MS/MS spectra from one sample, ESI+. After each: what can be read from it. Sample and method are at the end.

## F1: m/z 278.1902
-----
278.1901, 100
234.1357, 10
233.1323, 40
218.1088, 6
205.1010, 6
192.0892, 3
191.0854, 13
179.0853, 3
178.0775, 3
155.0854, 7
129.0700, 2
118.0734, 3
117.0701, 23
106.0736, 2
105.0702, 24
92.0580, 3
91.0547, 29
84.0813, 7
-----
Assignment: Losses: C2H7N (dimethylamine or ethylamine) to 233.1323. Characteristic ions: 91.0547 benzyl/tropylium. Amitriptyline, C20H23N, [M+H]+, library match (level 2). SMILES CN(C)CCC=C1c2ccccc2CCc2ccccc21 Regioisomers cannot be ruled out by MS2. Belongs to Dibenzocycloheptenes. It comes off at 3.8 min.

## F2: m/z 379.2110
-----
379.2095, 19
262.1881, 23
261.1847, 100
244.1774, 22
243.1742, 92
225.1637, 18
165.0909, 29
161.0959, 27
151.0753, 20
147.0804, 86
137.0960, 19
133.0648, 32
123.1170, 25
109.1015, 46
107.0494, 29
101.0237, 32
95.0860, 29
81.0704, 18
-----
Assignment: Main product ions: 261.1847 C17H25O2+, 243.1742 C17H23O+, 147.0804 C10H11O+, 133.0648 C9H9O+, 109.1015 C8H13+, 101.0237 C4H5O3+. Ion formula C21H31O6+; adduct and structure open. Confidence 1.00. It comes off at 3.9 min.

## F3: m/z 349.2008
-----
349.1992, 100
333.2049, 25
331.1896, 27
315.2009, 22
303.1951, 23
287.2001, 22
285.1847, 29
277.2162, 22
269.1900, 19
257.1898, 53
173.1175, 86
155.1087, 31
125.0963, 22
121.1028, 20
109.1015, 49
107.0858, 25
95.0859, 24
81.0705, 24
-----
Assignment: No annotation. It comes off at 3.9 min.

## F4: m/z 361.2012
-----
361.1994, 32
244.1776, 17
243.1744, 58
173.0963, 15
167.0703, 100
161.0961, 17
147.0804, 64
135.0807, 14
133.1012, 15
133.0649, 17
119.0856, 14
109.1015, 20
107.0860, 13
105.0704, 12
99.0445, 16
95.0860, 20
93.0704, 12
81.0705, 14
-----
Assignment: Peaks explained: 243.1744 C17H23O+, 167.0703 C9H11O3+, 147.0804 C10H11O+, 95.0860 C7H11+. Ion formula C21H29O5+; adduct and structure open. Confidence 1.00. It comes off at 3.9 min.

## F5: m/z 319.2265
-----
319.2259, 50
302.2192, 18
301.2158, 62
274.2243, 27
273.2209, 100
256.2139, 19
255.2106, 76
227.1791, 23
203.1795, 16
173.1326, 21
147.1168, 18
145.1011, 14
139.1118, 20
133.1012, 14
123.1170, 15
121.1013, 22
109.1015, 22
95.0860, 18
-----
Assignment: Fragment formulas: 301.2158 C20H29O2+, 273.2209 C19H29O+, 255.2106 C19H27+, 227.1791 C17H23+, 121.1013 C9H13+, 109.1015 C8H13+. Ion C20H31O3+, likely [M+H]+ of C20H30O3; structure open. Likely class: Prenol lipids. Confidence 0.78. It comes off at 3.9 min.
Ranked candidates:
- Isosteviol, CC12CCC3C(CCC4C(C)(C(=O)O)CCCC34C)(CC1=O)C2 as [M+H]+ 12%
- Steviol, C=C1CC23CCC4C(C)(C(=O)O)CCCC4(C)C2CCC1(O)C3 as [M+H]+ 9%
- C=C1CCC2C(C)(C(=O)O)CCCC2(C)C1CCC(=CCO)CO as [M+H-H2O]+ 7%
- CC(C)C1=CC2(O)CCC3C(C)(C)CCCC34C(=O)OC24CC1 as [M+H]+ 5%
- other 67%

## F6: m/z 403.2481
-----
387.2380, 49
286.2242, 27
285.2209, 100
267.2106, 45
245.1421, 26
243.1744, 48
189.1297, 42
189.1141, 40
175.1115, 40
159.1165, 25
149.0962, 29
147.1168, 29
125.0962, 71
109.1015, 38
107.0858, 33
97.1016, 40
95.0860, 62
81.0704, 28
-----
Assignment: Fragment formulas: 285.2209 C20H29O+, 243.1744 C17H23O+, 125.0962 C8H13O+, 95.0860 C7H11+. Ion formula C24H35O5+; adduct and structure open. Confidence 1.00. It comes off at 3.9 min.

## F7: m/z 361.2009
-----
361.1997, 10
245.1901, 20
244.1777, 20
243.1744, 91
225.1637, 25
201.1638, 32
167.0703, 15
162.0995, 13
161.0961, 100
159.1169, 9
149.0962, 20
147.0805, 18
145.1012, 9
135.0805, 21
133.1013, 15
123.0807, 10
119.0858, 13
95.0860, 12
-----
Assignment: Main product ions: 243.1744 C17H23O+, 201.1638 C15H21+, 161.0961 C11H13O+. Ion formula C21H29O5+; adduct and structure open. Confidence 1.00. It comes off at 4.0 min.

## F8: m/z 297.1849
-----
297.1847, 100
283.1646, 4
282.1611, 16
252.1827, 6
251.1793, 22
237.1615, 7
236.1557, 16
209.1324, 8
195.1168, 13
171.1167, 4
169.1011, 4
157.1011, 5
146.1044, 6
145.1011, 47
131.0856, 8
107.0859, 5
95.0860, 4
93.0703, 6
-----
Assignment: Fragments: 251.1793 C19H23+, 145.1011 C11H13+. Ion formula C20H25O2+; adduct and structure open. Likely class: Prenol lipids. Confidence 1.00. It comes off at 4.0 min.

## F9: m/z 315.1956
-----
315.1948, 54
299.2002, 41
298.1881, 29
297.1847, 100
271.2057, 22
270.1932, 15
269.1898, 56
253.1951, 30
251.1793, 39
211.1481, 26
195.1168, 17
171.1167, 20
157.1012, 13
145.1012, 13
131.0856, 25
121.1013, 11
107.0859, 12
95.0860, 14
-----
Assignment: Fragment formulas: 297.1847 C20H25O2+, 269.1898 C19H25O+, 251.1793 C19H23+. Ion formula C20H27O3+; adduct and structure open. Confidence 1.00. It comes off at 4.0 min.

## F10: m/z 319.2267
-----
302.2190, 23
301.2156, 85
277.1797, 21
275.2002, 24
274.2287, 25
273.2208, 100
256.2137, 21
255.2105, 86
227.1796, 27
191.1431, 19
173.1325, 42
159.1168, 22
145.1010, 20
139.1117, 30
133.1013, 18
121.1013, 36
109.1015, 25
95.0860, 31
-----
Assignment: No annotation. It comes off at 4.0 min.

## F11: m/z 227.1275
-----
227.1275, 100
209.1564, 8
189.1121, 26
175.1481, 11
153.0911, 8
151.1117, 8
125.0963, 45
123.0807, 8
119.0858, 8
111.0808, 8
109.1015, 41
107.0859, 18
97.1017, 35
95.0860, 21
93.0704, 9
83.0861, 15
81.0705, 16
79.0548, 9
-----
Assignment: Ion formula C12H19O4+; adduct and structure open. Possibly formed in the source. Confidence 0.99. It comes off at 4.1 min.

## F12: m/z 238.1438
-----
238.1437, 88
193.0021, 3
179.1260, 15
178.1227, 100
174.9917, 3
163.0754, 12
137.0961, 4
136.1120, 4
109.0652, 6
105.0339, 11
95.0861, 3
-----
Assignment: Fragment formulas: 178.1227 C11H16NO+, 163.0754 C10H11O2+, 109.0652 C7H9O+, 105.0339 C7H5O+. Ion formula C13H20NO3+; adduct and structure open. Confidence 1.00. It comes off at 4.1 min.

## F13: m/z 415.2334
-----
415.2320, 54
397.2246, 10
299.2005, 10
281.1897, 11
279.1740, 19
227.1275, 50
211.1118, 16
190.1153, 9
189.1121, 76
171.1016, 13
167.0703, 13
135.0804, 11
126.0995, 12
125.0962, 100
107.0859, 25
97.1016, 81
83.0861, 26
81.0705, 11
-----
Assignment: Assigned ions: 189.1121 C9H17O4+, 125.0962 C8H13O+, 97.1016 C7H13+. Ion formula C21H35O8+; adduct and structure open. Confidence 0.94. It comes off at 4.1 min.

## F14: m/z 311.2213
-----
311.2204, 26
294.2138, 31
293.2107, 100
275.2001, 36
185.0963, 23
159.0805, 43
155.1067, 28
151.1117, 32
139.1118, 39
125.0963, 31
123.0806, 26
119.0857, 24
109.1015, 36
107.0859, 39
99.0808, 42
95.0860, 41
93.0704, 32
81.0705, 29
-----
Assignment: Fragment formulas: 293.2107 C18H29O3+, 159.0805 C11H11O+. Ion formula C18H31O4+; adduct and structure open. Confidence 1.00. It comes off at 4.1 min.

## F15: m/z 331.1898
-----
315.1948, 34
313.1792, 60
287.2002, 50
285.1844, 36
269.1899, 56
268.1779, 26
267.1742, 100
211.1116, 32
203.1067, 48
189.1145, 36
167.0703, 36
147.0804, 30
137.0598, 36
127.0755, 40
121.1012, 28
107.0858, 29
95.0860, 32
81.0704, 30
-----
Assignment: Not annotated. It comes off at 4.1 min.

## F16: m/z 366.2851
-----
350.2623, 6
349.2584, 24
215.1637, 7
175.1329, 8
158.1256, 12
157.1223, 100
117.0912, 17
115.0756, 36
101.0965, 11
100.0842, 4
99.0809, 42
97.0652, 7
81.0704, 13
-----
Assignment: Ion C18H40NO6+, likely [M+NH4]+ of C18H36O6; structure open. Confidence 0.92. It comes off at 4.2 min.
Ranked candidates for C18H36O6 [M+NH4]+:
- CC1COC(C)COC(C)COC(C)COC(C)COC(C)CO1 7%
- 1,5,9,13,17,21-hexaoxacyclotetracosane, C1COCCCOCCCOCCCOCCCOCCCOC1 4%
- C=CCOCC(C)OCC(C)OCC(C)OCC(C)OCC(C)O 4%
- other 85%

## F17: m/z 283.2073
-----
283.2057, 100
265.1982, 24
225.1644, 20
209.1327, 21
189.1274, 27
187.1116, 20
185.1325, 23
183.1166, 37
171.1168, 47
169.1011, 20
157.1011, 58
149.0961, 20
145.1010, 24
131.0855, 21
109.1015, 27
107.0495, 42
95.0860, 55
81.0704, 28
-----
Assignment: Fragment formulas: 183.1166 C14H15+, 171.1168 C13H15+, 157.1011 C12H13+, 107.0495 C7H7O+, 95.0860 C7H11+, 81.0704 C6H9+. Ion formula C20H27O+; adduct and structure open. Confidence 1.00. It comes off at 4.2 min.

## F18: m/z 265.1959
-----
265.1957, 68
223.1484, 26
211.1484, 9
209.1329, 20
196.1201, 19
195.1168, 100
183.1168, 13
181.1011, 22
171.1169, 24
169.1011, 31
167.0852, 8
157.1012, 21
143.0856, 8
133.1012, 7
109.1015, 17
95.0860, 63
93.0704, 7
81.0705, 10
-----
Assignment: Fragment formulas: 223.1484 C17H19+, 195.1168 C15H15+, 169.1011 C13H13+, 95.0860 C7H11+. Ion formula C20H25+; adduct and structure open. Confidence 1.00. It comes off at 4.2 min.
Ranked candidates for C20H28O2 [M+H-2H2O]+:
- C=C(C)c1ccc2c(c1)C(O)CC1C(C)(CO)CCCC21C 13%
- other 87%

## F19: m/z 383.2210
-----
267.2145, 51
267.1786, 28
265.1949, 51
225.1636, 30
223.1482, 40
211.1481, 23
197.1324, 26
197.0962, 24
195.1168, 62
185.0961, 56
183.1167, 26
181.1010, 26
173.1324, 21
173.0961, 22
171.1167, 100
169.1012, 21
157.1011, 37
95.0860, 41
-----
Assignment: Fragments: 195.1168 C15H15+, 171.1167 C13H15+. Ion formula C24H31O4+; adduct and structure open. Likely class: Prenol lipids. Confidence 0.99. It comes off at 4.2 min.

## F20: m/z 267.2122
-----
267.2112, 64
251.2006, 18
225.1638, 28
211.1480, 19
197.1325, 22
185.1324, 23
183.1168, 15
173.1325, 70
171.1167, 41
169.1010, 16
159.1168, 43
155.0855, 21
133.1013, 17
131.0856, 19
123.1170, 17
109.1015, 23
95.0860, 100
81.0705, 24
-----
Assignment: Assigned ions: 173.1325 C13H17+, 171.1167 C13H15+, 159.1168 C12H15+, 95.0860 C7H11+. Ion formula C20H27+; adduct and structure open. Confidence 1.00. It comes off at 4.3 min.

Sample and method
Source given for the study: environmental samples
Acquired on: Q Exactive
Preparation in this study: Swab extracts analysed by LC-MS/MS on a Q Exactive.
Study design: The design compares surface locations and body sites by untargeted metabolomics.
Material: car surface swab
Area: Driver
Project: MS Human habitat Group 3
